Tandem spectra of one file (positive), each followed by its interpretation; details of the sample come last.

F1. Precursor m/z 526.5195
443.0552;4%,
392.6945;5%,
342.1672;3%,
272.1304;2%,
270.2824;3%,
147.0514;2%,
119.0554;4%,
106.0841;2%,
102.0941;6%,
98.1094;5%,
95.0850;15% (C7H11+),
89.0743;10%,
88.0760;39%,
85.1072;3%,
85.0994;3%,
85.0633;4% (C5H9O+),
83.0848;2%,
81.0682;8% (C6H9+),
73.0273;2%,
71.0843;44% (C5H11+),
70.0645;63%,
69.0681;4%,
67.0510;2%,
58.0725;4%,
58.0645;8%,
57.0699;100% (C4H9+),
57.0331;3%,
57.0072;3%,
56.0483;6%,
55.0541;29% (C4H7+)
-> The ion is C33H68NO3+. Confidence 0.96. RT = 3.4 min

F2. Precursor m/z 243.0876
156.0601;3%,
128.0467;3%,
120.0752;3%,
118.0601;3%,
117.0491;2%,
116.0472;11%,
104.0492;6% (C7H6N+),
103.0539;17% (C8H7+),
102.0404;4%,
101.0353;5% (C3H5N2O2+),
91.0526;12% (C7H7+),
90.0450;3%,
89.0379;9% (C7H5+),
78.0424;10%,
77.0385;100% (C6H5+),
75.0189;3%,
70.0657;22%,
65.0384;12% (C5H5+),
64.0154;3%,
63.0207;4%,
51.0234;18% (C4H3+),
50.0147;3%
-> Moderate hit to lumichrome, c1(O)nc(O)c2nc3cc(C)c(C)cc3nc2n1; C12H10N4O2 as [M+H]+. The formula is firmer than the structure. (Organoheterocyclic compounds / Pteridines and derivatives). RT = 1.3 min

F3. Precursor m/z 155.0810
93.0424;15%,
85.0361;32%,
70.9416;38%,
70.0642;100% (C4H8N+ (loss of C3H3NO2)),
69.0554;20%,
68.0488;54% (C4H6N+ (loss of C3H5NO2)),
56.0144;58% (C2H2NO+ (loss of C5H9NO)),
55.9326;37%,
55.0353;35%,
54.0328;44% (C3H4N+),
53.0374;32% (C4H5+)
-> Likely formula C7H10N2O2 ([M+H]+, ion C7H11N2O2+). Confidence 0.99. RT = 0.5 min.
Chance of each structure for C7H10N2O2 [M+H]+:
Cyclo-prolylglycine, O=C1NCC(=O)N2CCCC12: 0.19
5-(3-methylazetidin-3-yl)oxy-1,3-oxazole, CC1(Oc2cnco2)CNC1: 0.05
methyl 4-amino-2,3-dihydropyridine-6-carboxylate, COC(=O)C1=NCCC(N)=C1: 0.04
other: 0.72

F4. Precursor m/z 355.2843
242.0894;4%,
210.0918;2%,
166.0643;3%,
154.0585;3%,
130.0590;7%,
105.0717;11%,
95.0853;4% (C7H11+),
93.0740;12%,
91.0530;3%,
87.0454;10% (C4H7O2+),
81.0679;38%,
80.0590;7%,
79.0523;21% (C6H7+),
77.0347;9%,
70.0629;13%,
69.0669;8%,
68.0593;4%,
67.0899;4%,
67.0531;100% (C5H7+),
58.0694;6%,
57.0689;51% (C4H9+),
57.0331;35% (C3H5O+),
56.0582;23%,
56.0476;9%,
55.0534;75% (C4H7+),
53.0387;19% (C4H5+)
-> The ion is C21H39O4+. Confidence 1.00. RT = 2.4 min

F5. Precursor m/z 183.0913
179.0530;9%,
164.0483;20%,
154.0913;8%,
154.0627;13%,
140.0470;37%,
139.0529;50% (C11H7+ (loss of CH4N2)),
137.0373;14%,
128.0565;35%,
127.0516;26%,
126.0473;26%,
116.0515;23%,
115.0540;14% (C9H7+ (loss of C3H4N2)),
114.0413;16%,
113.0374;67% (C9H5+ (loss of C3H6N2)),
105.0422;8%,
103.0503;20%,
102.0402;12%,
102.0284;16%,
101.0379;39% (C8H5+ (loss of C4H6N2)),
99.0184;11%,
90.0349;23% (C6H4N+ (loss of C6H7N)),
89.0374;100% (C7H5+ (loss of C5H6N2)),
88.0288;28%,
87.0213;19%,
86.0135;12%,
79.0433;16%,
78.0326;19% (C5H4N+),
77.0389;71% (C6H5+),
76.0151;8%,
75.0223;33%,
65.0371;35% (C5H5+),
64.0314;11%,
63.0214;76% (C5H3+),
62.0145;10%,
53.0385;23% (C4H5+),
51.0225;92% (C4H3+)
-> Likely formula C12H10N2 ([M+H]+, ion C12H11N2+). Confidence 0.96. RT = 1.7 min.
Chance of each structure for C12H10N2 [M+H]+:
5,10-dihydrophenazine, c1ccc2c(c1)Nc1ccccc1N2: 0.07
9H-carbazol-3-amine, Nc1ccc2[nH]c3ccccc3c2c1: 0.05
other: 0.88

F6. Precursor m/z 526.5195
283.2635;2%,
109.1007;2%,
106.0871;6%,
102.0909;6%,
95.0829;4%,
89.0765;3%,
88.0759;31%,
85.1007;10% (C6H13+),
81.0692;4% (C6H9+),
79.0525;4%,
73.0279;3%,
72.0858;3%,
71.0854;24% (C5H11+),
71.0653;2%,
70.0647;29%,
58.0698;9%,
57.0696;100% (C4H9+),
55.0537;10% (C4H7+)
-> The ion is C33H68NO3+. Confidence 0.96. RT = 2.7 min

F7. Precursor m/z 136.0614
116.0477;6%,
67.0314;19%,
66.0431;14%,
66.0195;26%,
65.0123;100% (C3HN2+ (loss of C2H5N3)),
56.0511;5%,
55.9343;31%,
55.0296;42% (C2H3N2+ (loss of C3H3N3)),
53.0159;23%,
52.0156;20%,
51.0217;78%
-> The ion is C5H6N5+. Class: Imidazopyrimidines. Confidence 1.00. RT = 0.5 min

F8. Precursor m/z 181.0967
97.0364;5%,
84.9834;9%,
77.0374;12% (C6H5+),
70.0647;100% (C4H8N+),
69.0557;9%,
68.0506;6% (C4H6N+),
56.0123;10% (C2H2NO+),
55.9342;7%,
55.0410;6%,
54.0316;9%,
53.0386;2%
-> The ion is C9H13N2O2+. Confidence 0.99. RT = 0.5 min

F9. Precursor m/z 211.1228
182.0759;5%,
181.0714;4%,
179.0601;8%,
166.0505;3%,
155.0621;16%,
154.0637;57% (C11H8N+ (loss of C3H7N)),
153.0557;6%,
152.0489;11% (C11H6N+ (loss of C3H9N)),
142.0498;4%,
141.0538;6%,
140.0492;23% (C10H6N+ (loss of C4H9N)),
129.0546;10%,
128.0518;45%,
127.0537;100% (C10H7+ (loss of C4H8N2)),
126.0712;4%,
126.0441;4%,
125.0445;4%,
116.0552;4%,
115.0530;41% (C9H7+ (loss of C5H8N2)),
114.0340;9%,
113.0371;9% (C9H5+ (loss of C5H10N2)),
103.0507;12%,
102.0445;10%,
101.0370;23% (C8H5+),
99.0257;3%,
91.0491;3%,
90.0457;9%,
89.0368;16% (C7H5+),
78.0390;15%,
77.0387;26% (C6H5+),
75.0212;13%,
70.0632;3%,
65.0398;8% (C5H5+),
64.0299;4%,
62.0162;3%,
51.0228;12% (C4H3+)
-> Likely formula C14H14N2 ([M+H]+, ion C14H15N2+). Confidence 0.95. RT = 1.3 min.
Chance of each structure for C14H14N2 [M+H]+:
1-propyl-9H-pyrido[3,4-b]indole, CCCc1nccc2c1[nH]c1ccccc12: 0.41
other: 0.59

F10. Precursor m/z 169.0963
115.0481;20%,
93.0430;15% (C5H5N2+ (loss of C3H8O2)),
70.0649;100% (C4H8N+ (loss of C4H5NO2)),
68.0476;15% (C4H6N+),
63.0191;25%,
53.0359;34%,
51.0234;36% (C4H3+)
-> Likely formula C8H12N2O2 ([M+H]+, ion C8H13N2O2+). Confidence 0.94. RT = 0.6 min.
Chance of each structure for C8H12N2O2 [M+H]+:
N-prop-2-ynoxypyrrolidine-2-carboxamide, C#CCONC(=O)C1CCCN1: 0.04
(5-pyrrolidin-2-yl-1,2-oxazol-3-yl)methanol, OCc1cc(C2CCCN2)on1 (in silico): 0.04
3-cyclopropyl-5-methylpiperazine-2,6-dione, CC1NC(C2CC2)C(=O)NC1=O: 0.03
other: 0.89

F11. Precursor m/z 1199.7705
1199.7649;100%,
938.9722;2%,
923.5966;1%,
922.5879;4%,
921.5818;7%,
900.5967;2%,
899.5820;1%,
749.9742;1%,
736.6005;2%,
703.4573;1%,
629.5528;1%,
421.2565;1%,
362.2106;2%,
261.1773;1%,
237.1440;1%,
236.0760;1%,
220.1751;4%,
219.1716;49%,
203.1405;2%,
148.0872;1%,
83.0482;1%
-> [M+Na]+ of C73H108O12: Antioxidant 1010, CC(C)(C)c1cc(CCC(=O)OCC(COC(=O)CCc2cc(C(C)(C)C)c(O)c(C(C)(C)C)c2)(COC(=O)CCc2cc(C(C)(C)C)c(O)c(C(C)(C)C)c2)COC(=O)CCc2cc(C(C)(C)C)c(O)c(C(C)(C)C)c2)cc(C(C)(C)C)c1O. Confidence 0.91. RT = 3.3 min.
Chance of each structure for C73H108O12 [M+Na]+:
Antioxidant 1010, CC(C)(C)c1cc(CCC(=O)OCC(COC(=O)CCc2cc(C(C)(C)C)c(O)c(C(C)(C)C)c2)(COC(=O)CCc2cc(C(C)(C)C)c(O)c(C(C)(C)C)c2)COC(=O)CCc2cc(C(C)(C)C)c(O)c(C(C)(C)C)c2)cc(C(C)(C)C)c1O: 0.91
other: 0.09

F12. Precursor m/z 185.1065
181.0702;3%,
166.0684;3%,
164.0449;4%,
152.0434;5%,
142.0511;5%,
141.0446;6% (C9H5N2+ (loss of C3H8)),
140.0460;24%,
139.0506;15%,
137.0380;9%,
130.0728;4%,
116.0550;12%,
115.0506;19%,
113.0372;10% (C9H5+ (loss of C3H8N2)),
108.0590;6%,
107.0600;15% (C6H7N2+ (loss of C6H6)),
102.0485;6%,
94.0611;12%,
93.0555;3%,
91.0374;4%,
90.0288;10%,
89.0378;20% (C7H5+ (loss of C5H8N2)),
87.0196;4%,
87.0094;4%,
82.0594;4%,
81.0556;10%,
80.0496;100% (C5H6N+),
78.0319;4% (C5H4N+),
67.0391;16%,
66.0455;63%,
65.0380;56% (C5H5+),
63.0219;24% (C5H3+),
62.0154;8%,
54.0388;10%,
53.0378;54% (C4H5+),
51.0228;76% (C4H3+),
50.0171;3%
-> Likely formula C12H12N2 ([M+H]+, ion C12H13N2+). Confidence 0.97. RT = 1.8 min.
Chance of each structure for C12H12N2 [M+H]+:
N-Phenyl-1,4-benzenediamine, Nc1ccc(Nc2ccccc2)cc1: 0.13
2-N-phenylbenzene-1,2-diamine, Nc1ccccc1Nc1ccccc1: 0.07
other: 0.80

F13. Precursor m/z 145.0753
104.0444;8%,
99.0184;19%,
90.0418;3%,
89.0381;29% (C7H5+ (loss of C2H4N2)),
88.0203;10%,
77.0357;26%,
76.0166;25%,
75.0199;10%,
74.0136;76%,
65.0385;24% (C5H5+ (loss of C4H4N2)),
63.0222;22% (C5H3+ (loss of C4H6N2)),
62.0152;6%,
55.9375;8%,
51.9403;12%,
51.0232;100% (C4H3+ (loss of C5H6N2)),
50.0138;20%
-> Likely formula C9H8N2 ([M+H]+, ion C9H9N2+). Confidence 0.92. RT = 1.6 min

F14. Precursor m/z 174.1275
144.0758;5%,
143.0738;4%,
141.0652;5%,
130.0691;6%,
128.0614;19%,
128.0461;7%,
127.0504;4%,
126.0437;10%,
118.0567;6%,
117.0617;2%,
116.0572;5%,
115.0543;19% (C9H7+ (loss of C3H9N)),
105.0610;5%,
103.0527;10% (C8H7+ (loss of C4H9N)),
102.0442;9%,
101.0383;3%,
91.0552;16% (C7H7+ (loss of C5H9N)),
90.0466;18%,
89.0381;48% (C7H5+ (loss of C5H11N)),
88.0290;2%,
79.0411;2%,
78.0403;6%,
77.0376;100% (C6H5+ (loss of C6H11N)),
76.0357;9%,
76.0155;4%,
75.0237;2%,
74.0141;13%,
66.0419;11%,
65.0374;54% (C5H5+),
64.0296;5%,
63.0223;26% (C5H3+),
62.0182;5%,
53.0376;6% (C4H5+),
52.0251;10%,
51.0231;67% (C4H3+),
50.0145;6%
-> The ion is C12H16N+. Confidence 1.00. RT = 2.5 min

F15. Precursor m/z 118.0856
72.9415;2%,
58.0657;100% (C3H8N+ (loss of C2H4O2)),
56.0510;33%,
55.9341;10%,
50.0146;4%
-> The ion is C5H12NO2+. Confidence 0.92. RT = 0.1 min

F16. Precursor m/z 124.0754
93.0538;8%,
80.0489;19% (C5H6N+ (loss of C2H4O)),
69.0186;8%,
63.0218;10% (C5H3+ (loss of C2H7NO)),
57.9334;16%,
55.9339;7%,
53.0370;26% (C4H5+ (loss of C3H5NO)),
51.0225;100% (C4H3+ (loss of C3H7NO))
-> Likely formula C7H9NO ([M+H]+, ion C7H10NO+). Confidence 0.91. RT = 0.5 min.
Chance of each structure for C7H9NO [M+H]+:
4-amino-2-methylphenol, Cc1cc(N)ccc1O: 0.10
5-Amino-2-methylphenol, Cc1ccc(N)cc1O: 0.04
2-Amino-4-methylphenol, Cc1ccc(O)c(N)c1: 0.03
other: 0.83

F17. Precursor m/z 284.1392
170.0564;4%,
132.0804;3% (C9H10N+),
131.0683;3%,
130.0640;59% (C9H8N+),
128.0490;10% (C9H6N+),
117.0575;5%,
115.0526;6% (C9H7+),
104.0577;8%,
103.0539;45% (C8H7+),
102.0449;2%,
92.0546;2%,
90.0444;4%,
89.0350;3% (C2H5N2O2+),
80.0312;3%,
78.0420;15%,
77.0382;100% (C6H5+),
75.0237;8%,
70.0649;29% (C4H8N+),
63.0207;2%,
57.0304;2%,
53.0390;5% (C4H5+),
51.0220;22% (C4H3+)
-> [M+H]+ of C16H17N3O2. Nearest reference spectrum cyclo(L-Trp-L-Pro), C1CCN2C(=O)C(Cc3c[nH]c4ccccc34)NC(=O)C12; the fit is partial, so an isomer is as likely. RT = 1.3 min

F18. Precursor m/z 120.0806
78.0220;2%,
77.0168;11%,
76.0045;4%,
73.9955;11%,
61.9965;13%,
60.9909;9%,
52.0111;6%,
52.0036;6%,
51.0085;100%,
50.0012;55% (C3N+ (loss of C5H10))
-> The ion is C8H10N+. Confidence 0.99. RT = 1.3 min

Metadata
Organism or sample type: Antarctic bacteria
Mass spectrometer: Agilent QTOF
Preparation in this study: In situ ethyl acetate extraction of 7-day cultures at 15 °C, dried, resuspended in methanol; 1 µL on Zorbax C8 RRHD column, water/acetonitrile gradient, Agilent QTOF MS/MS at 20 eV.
Sample metadata: medium: M1
Study: Genomic and metabolomic analysis of Antarctic bacteria revealed culture and elicitation conditions for the production of antimicrobial compounds
